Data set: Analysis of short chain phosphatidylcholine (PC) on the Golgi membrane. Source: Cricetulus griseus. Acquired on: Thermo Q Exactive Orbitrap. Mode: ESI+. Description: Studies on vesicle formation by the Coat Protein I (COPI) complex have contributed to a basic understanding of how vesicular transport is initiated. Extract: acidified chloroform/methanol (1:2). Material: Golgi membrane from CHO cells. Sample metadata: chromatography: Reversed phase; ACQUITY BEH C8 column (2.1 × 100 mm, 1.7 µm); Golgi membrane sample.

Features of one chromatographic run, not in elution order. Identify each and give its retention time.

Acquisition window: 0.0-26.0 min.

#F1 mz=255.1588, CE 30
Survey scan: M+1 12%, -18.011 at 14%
57.0707;130 (C4H9+)
81.0704;43 (C6H9+)
95.0858;30
109.1013;113 (C8H13+)
123.1168;98
125.0960;30
135.0803;26
137.0959;75 (C9H13O+)
139.0751;97 (C8H11O2+)
149.1323;71 (C11H17+)
151.1479;100 (C11H19+)
167.1428;53 (C11H19O+ (loss of C3H4O3))
175.1479;32
191.1427;56 (C13H19O+ (loss of CH2O2 + H2O))
193.1584;48 (C13H21O+ (loss of CH2O3))
195.1376;999 (C12H19O2+ (loss of C2H4O2))
196.1410;158
255.1584;36 (precursor)
Likely formula C14H22O4 ([M+H]+, ion C14H23O4+). RT = 3.2 min

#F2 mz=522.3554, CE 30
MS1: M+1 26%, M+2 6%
86.0969;54 (C5H12N+)
104.1072;168 (C5H14NO+)
184.0731;999 (C5H15NO4P+)
185.0765;51
[M+H]+ of LPC 18:1, C26H52NO7P (rule-based lipid annotation). RT = 2.5 min

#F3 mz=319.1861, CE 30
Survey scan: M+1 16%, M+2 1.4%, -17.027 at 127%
55.0551;211 (C4H7+)
56.0503;301 (C3H6N+)
56.0629;135
83.0496;412 (C5H7O+)
83.0860;101 (C6H11+)
84.0449;999 (C4H6NO+)
85.0653;71 (C5H9O+)
86.0605;360 (C4H8NO+)
107.0857;144 (C8H11+)
112.0883;88
115.0390;103 (C5H7O3+)
122.1090;263
123.1168;710
124.1200;76
125.0960;412 (C8H13O+)
139.1114;58 (C9H15O+)
140.1193;99
170.1172;84 (C9H16NO2+)
Ion formula C14H27N2O6+; adduct and structure open. Another ion of the same compound would help confirm this. RT = 3.1 min

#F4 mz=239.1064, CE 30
57.0707;122 (C4H9+)
95.0859;93
105.0337;502 (C7H5O+)
107.0857;92 (C8H11+)
109.1013;107
115.0543;142 (C9H7+)
119.0492;720 (C8H7O+)
120.0526;103
121.1012;94
123.0804;173 (C8H11O+)
133.0646;195 (C9H9O+)
161.0594;999 (C10H9O2+ (loss of C6H6))
162.0627;121
193.1008;180 (C15H13+ (loss of CH2O2))
221.0956;427 (C16H13O+ (loss of H2O))
222.0990;107
237.1844;172
239.1060;386 (precursor)
Likely formula C16H14O2 ([M+H]+, ion C16H15O2+). RT = 2.4 min.
Chance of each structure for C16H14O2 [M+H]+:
1,2-Dibenzoylethane, O=C(CCC(=O)c1ccccc1)c1ccccc1 0.36
Cicloprofen, CC(C(=O)O)c1ccc2c(c1)Cc1ccccc1-2 0.09
O=C(C=C(O)Cc1ccccc1)c1ccccc1 0.03
other 0.52

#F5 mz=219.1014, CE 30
55.0551;85 (C4H7+)
83.0497;497 (C5H7O+)
83.0860;75 (C6H11+)
95.0494;93 (C6H7O+)
105.0700;63 (C8H9+)
107.0857;215 (C8H11+)
109.1014;61
119.0492;999 (C8H7O+)
119.0855;70 (C9H11+)
120.0526;80
121.1012;75 (C9H13+ (loss of C4H2O3))
141.0002;102
142.9959;101
143.9995;101
159.1166;87
161.1322;126
203.1427;189
219.1015;107 (precursor)
Ion formula C13H15O3+; adduct and structure open. Possibly formed in the source. RT = 2.2 min

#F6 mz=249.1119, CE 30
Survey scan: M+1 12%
57.0343;31
57.0707;26
67.0549;36
69.0342;22
83.0496;36
85.0653;32
95.0495;166 (C6H7O+)
111.0441;22
113.0598;270 (C6H9O2+)
119.0492;999 (C8H7O+)
120.0525;91
177.0543;51 (C10H9O3+ (loss of C4H8O))
249.1115;59 (precursor)
Ion formula C14H17O4+; adduct and structure open. Class: Benzene and substituted derivatives. RT = 2.5 min

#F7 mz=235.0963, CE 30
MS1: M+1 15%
55.0187;110 (C3H3O+)
69.0342;215 (C4H5O+)
81.0341;253 (C5H5O+)
85.0289;108 (C4H5O2+)
93.0703;102 (C7H9+)
97.0288;35
97.0651;52 (C6H9O+)
99.0444;137 (C5H7O2+)
101.0237;139 (C4H5O3+)
105.0701;322 (C8H9+)
119.0492;999 (C8H7O+)
120.0525;62
121.0648;323 (C8H9O+)
143.0854;173 (C11H11+ (loss of C2H4O4))
159.0804;38
161.0961;36
171.0802;84 (C12H11O+ (loss of CH2O2 + H2O))
235.0961;291 (precursor)
Ion formula C13H15O4+; adduct and structure open. RT = 2.9 min

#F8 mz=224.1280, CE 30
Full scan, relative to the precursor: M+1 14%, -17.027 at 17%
57.0707;472 (C4H9+)
58.0660;136
60.0816;76
69.0706;95 (C5H9+)
83.0861;77 (C6H11+)
93.0703;180 (C7H9+)
95.0859;138 (C7H11+)
107.0857;171 (C8H11+)
109.1014;169 (C8H13+)
121.0648;177 (C8H9O+)
121.1012;120 (C9H13+)
123.0803;83 (C8H11O+)
123.1168;74
149.1323;186 (C11H17+ (loss of CHNO3))
151.0752;125 (C9H11O2+ (loss of C3H7NO))
165.0544;512 (C9H9O3+ (loss of C3H9N))
207.1378;77
224.1277;999 (precursor)
Ion formula C12H18NO3+; adduct and structure open. RT = 2.6 min

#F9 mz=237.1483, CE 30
55.0551;28
57.0707;56 (C4H9+)
83.0497;32
95.0858;28
107.0857;24
109.1013;39
119.0492;999 (C8H7O+)
120.0525;92
121.1011;28
123.0804;28
137.0594;29
137.0959;54 (C9H13O+)
177.1271;33
179.1064;43 (C11H15O2+ (loss of C3H6O))
191.1427;65 (C13H19O+ (loss of CH2O2))
193.1586;26
219.1376;63 (C14H19O2+ (loss of H2O))
237.1480;252 (precursor)
Likely formula C14H20O3 ([M+H]+, ion C14H21O3+). RT = 3.4 min

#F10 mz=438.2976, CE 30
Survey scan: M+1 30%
69.0706;33
84.0813;33 (C5H10N+)
85.0652;29
105.0700;88
109.1015;34
119.0493;26
123.1169;37
155.0101;36 (C3H8O5P+)
266.2838;999 (C18H36N+)
267.2877;217
284.2943;319 (C18H38NO+)
285.2976;72
364.2601;99
407.1463;87
420.2858;63
438.2972;21 (precursor)
Tentative: LPE O-16:1 (C21H44NO6P, [M+H]+). Compound class: ether lysophosphatidylethanolamine. RT = 2.7 min

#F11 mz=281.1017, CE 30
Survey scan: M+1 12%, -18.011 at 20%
69.0342;22
85.0289;30
97.0287;128 (C5H5O2+)
99.0443;30
109.0286;20
119.0492;999 (C8H7O+)
120.0525;92
127.0389;52 (C6H7O3+)
137.0595;46 (C8H9O2+)
Ion formula C14H17O6+; adduct and structure open. RT = 2.2 min

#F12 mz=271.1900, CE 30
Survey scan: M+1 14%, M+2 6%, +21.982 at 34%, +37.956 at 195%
57.0707;107 (C4H9+)
95.0859;87 (C7H11+)
109.1014;207 (C8H13+)
115.0391;92 (C5H7O3+)
123.1169;86
135.0802;81 (C9H11O+)
137.0959;121 (C9H13O+)
139.0752;117 (C8H11O2+)
149.1323;97 (C11H17+)
151.1479;71 (C11H19+)
167.1064;876 (C10H15O2+)
168.1097;88
183.1012;93 (C10H15O3+ (loss of C5H12O))
185.1169;89 (C10H17O3+ (loss of C5H10O))
191.1429;82 (C13H19O+ (loss of C2H8O3))
193.1586;108 (C13H21O+ (loss of C2H6O3))
195.1376;999 (C12H19O2+ (loss of C3H8O2))
196.1410;334
Likely formula C15H26O4 ([M+H]+, ion C15H27O4+). RT = 3.2 min

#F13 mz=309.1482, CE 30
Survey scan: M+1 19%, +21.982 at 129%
109.1012;23
119.0492;999 (C8H7O+)
120.0525;89
173.0958;56 (C12H13O+)
195.1376;47
Best ion formula, uncertain: C20H21O3+. RT = 3.1 min

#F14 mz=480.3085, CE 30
60.0816;31
69.0705;28
81.0704;38
83.0860;35
86.0969;226 (C5H12N+)
95.0858;49 (C7H11+)
97.1016;40
104.1072;999 (C5H14NO+)
105.0701;44 (C8H9+)
123.1168;44
124.9998;93 (C2H6O4P+)
135.1167;32
149.1323;30
181.0256;102 (C5H10O5P+)
184.0730;224 (C5H15NO4P+)
240.0991;88 (C8H19NO5P+)
339.2887;316
340.2918;89
Ion formula C23H47NO7P+; adduct and structure open. Class: Glycerophospholipids. RT = 2.7 min

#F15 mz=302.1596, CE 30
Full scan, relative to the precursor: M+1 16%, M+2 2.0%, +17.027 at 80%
55.0551;105 (C4H7+)
56.0503;106 (C3H6N+)
56.0629;52
81.0704;62 (C6H9+)
82.0782;81
83.0496;474 (C5H7O+)
83.0860;36
84.0449;238 (C4H6NO+)
86.0605;95 (C4H8NO+)
107.0857;65 (C8H11+)
112.0883;31
115.0390;83 (C5H7O3+)
122.1090;81
123.1168;999
124.1201;101
125.0960;95 (C8H13O+)
Ion formula C14H24NO6+; adduct and structure open. RT = 3.1 min

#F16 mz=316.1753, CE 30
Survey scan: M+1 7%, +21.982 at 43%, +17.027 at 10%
56.0503;999 (C3H6N+)
58.0660;167 (C3H8N+)
69.0706;59 (C5H9+)
81.0705;307 (C6H9+)
82.0656;89 (C5H8N+)
83.0861;50 (C6H11+)
93.0703;63 (C7H9+)
96.0811;90 (C6H10N+)
102.0553;923 (C4H8NO2+)
103.0588;51
107.0857;51 (C8H11+)
109.1014;66 (C8H13+)
115.0392;88 (C5H7O3+)
121.1013;108 (C9H13+)
123.1168;233
138.1276;683 (C9H16N+)
175.0154;106
270.1698;147 (C14H24NO4+ (loss of CH2O2))
Likely formula C15H25NO6 ([M+H]+, ion C15H26NO6+). RT = 2.3 min

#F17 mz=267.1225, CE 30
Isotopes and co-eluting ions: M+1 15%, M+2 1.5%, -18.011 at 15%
69.0342;24
83.0497;39
95.0495;40
109.1013;24
113.0598;52 (C6H9O2+)
119.0492;999 (C8H7O+)
120.0525;101
137.0595;28
151.1479;23
191.1427;21
193.1584;21
195.1376;241 (C12H19O2+ (loss of C2O3))
Ion formula C14H19O5+; adduct and structure open. Class: Benzene and substituted derivatives. RT = 3.4 min

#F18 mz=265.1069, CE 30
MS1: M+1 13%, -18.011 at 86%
69.0342;49 (C4H5O+)
81.0340;21
83.0497;55 (C5H7O+)
95.0495;36
111.0442;37
113.0598;47 (C6H9O2+)
119.0492;999 (C8H7O+)
137.0595;33
Ion formula C14H17O5+; adduct and structure open. RT = 3.5 min

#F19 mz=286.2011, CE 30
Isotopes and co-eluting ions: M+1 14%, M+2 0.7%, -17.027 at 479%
57.0707;34
109.1014;39
135.0803;59 (C9H11O+)
137.0959;44 (C9H13O+)
147.0208;21
175.1477;22
191.1426;29
193.1583;87 (C13H21O+ (loss of C2H7NO3))
195.1017;28
195.1377;999 (C12H19O2+ (loss of C3H9NO2))
196.1410;135
213.1119;25
237.1482;73 (C14H21O3+ (loss of CH7NO))
266.2837;25
269.1741;464
270.1777;100
Likely formula C15H24O4 ([M+NH4]+, ion C15H28NO4+). RT = 3.5 min

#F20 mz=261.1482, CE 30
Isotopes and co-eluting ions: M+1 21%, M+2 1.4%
119.0493;27
191.0699;999 (C11H11O3+ (loss of C5H10))
192.0733;126
205.0854;27
261.1479;544 (precursor)
Ion formula C16H21O3+; adduct and structure open. RT = 3.2 min

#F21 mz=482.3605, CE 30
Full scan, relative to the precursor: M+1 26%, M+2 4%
60.0816;24 (C3H10N+)
75.0447;22 (C3H7O2+)
86.0969;92 (C5H12N+)
104.1072;999 (C5H14NO+)
105.1105;55
124.9997;42 (C2H6O4P+)
184.0731;152 (C5H15NO4P+)
339.2886;58
340.2925;31
480.3449;37
482.3594;43 (precursor)
LPC O-16:0, C24H52NO6P, [M+H]+ (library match). (ether lysophosphatidylcholine). RT = 2.5 min

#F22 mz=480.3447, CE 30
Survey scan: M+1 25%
60.0816;25
86.0969;142 (C5H12N+)
97.1016;25
104.1073;999 (C5H14NO+)
119.0490;23
121.1013;21
123.1169;31
124.9998;60 (C2H6O4P+)
181.0257;75 (C5H10O5P+)
184.0731;192 (C5H15NO4P+)
240.0994;66 (C8H19NO5P+)
339.2887;139
340.2914;42
480.3441;183 (precursor)
Likely formula C24H50NO6P ([M+H]+, ion C24H51NO6P+). Class: Glycerophospholipids. RT = 3.0 min

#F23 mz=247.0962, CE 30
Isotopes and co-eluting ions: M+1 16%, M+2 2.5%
55.0550;115 (C4H7+)
57.0342;47 (C3H5O+)
57.0706;38
69.0342;508 (C4H5O+)
83.0496;964 (C5H7O+)
84.0530;32
85.0289;57 (C4H5O2+)
93.0703;34
95.0496;68 (C6H7O+)
105.0700;52 (C8H9+)
111.0442;999 (C6H7O2+)
112.0476;78
113.0599;66 (C6H9O2+)
119.0491;803 (C8H7O+)
120.0525;74
129.0545;33
137.0595;81 (C8H9O2+)
247.0960;445 (precursor)
Best ion formula, uncertain: C14H15O4+. RT = 3.3 min

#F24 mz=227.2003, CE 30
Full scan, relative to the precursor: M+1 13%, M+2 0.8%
57.0707;118 (C4H9+)
69.0705;664 (C5H9+)
81.0704;236 (C6H9+)
83.0860;319 (C6H11+)
85.0653;214 (C5H9O+)
95.0858;862 (C7H11+)
97.1014;157 (C7H13+)
99.0807;148 (C6H11O+)
107.0857;292 (C8H11+)
109.1013;830 (C8H13+)
111.1169;142 (C8H15+)
121.1012;579 (C9H13+)
123.1167;431
135.1166;448
149.1322;555 (C11H17+ (loss of C3H10O2))
151.1478;999 (C11H19+ (loss of C3H8O2))
152.1511;146
191.1790;548 (C14H23+ (loss of 2 H2O))
Likely formula C14H26O2 ([M+H]+, ion C14H27O2+). RT = 3.1 min

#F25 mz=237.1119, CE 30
55.0187;60 (C3H3O+)
83.0496;69 (C5H7O+)
95.0859;81 (C7H11+)
107.0857;84 (C8H11+)
109.1013;139 (C8H13+)
119.0492;999 (C8H7O+)
120.0525;99
121.1012;104 (C9H13+)
137.0595;88 (C8H9O2+)
137.0959;110 (C9H13O+)
151.1115;82 (C10H15O+ (loss of C3H2O3))
161.1322;97
175.1479;60
177.1271;66
177.1635;120
179.1427;133
201.1633;58
219.1739;122
Likely formula C13H16O4 ([M+H]+, ion C13H17O4+). Class: Benzene and substituted derivatives. RT = 2.3 min

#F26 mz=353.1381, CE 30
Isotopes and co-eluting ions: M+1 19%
69.0342;27
81.0340;117 (C5H5O+)
95.0859;27
99.0445;30
103.0757;57 (C5H11O2+)
105.0702;80 (C8H9+)
109.1014;24
113.0598;51 (C6H9O2+)
119.0492;548 (C8H7O+)
120.0526;26
121.0648;97 (C8H9O+)
121.1012;47 (C9H13+)
123.0805;29
143.0854;310 (C11H11+)
145.1011;24
171.0802;999 (C12H11O+)
172.0834;125
271.1454;137
Best ion formula, uncertain: C21H21O5+. RT = 3.4 min
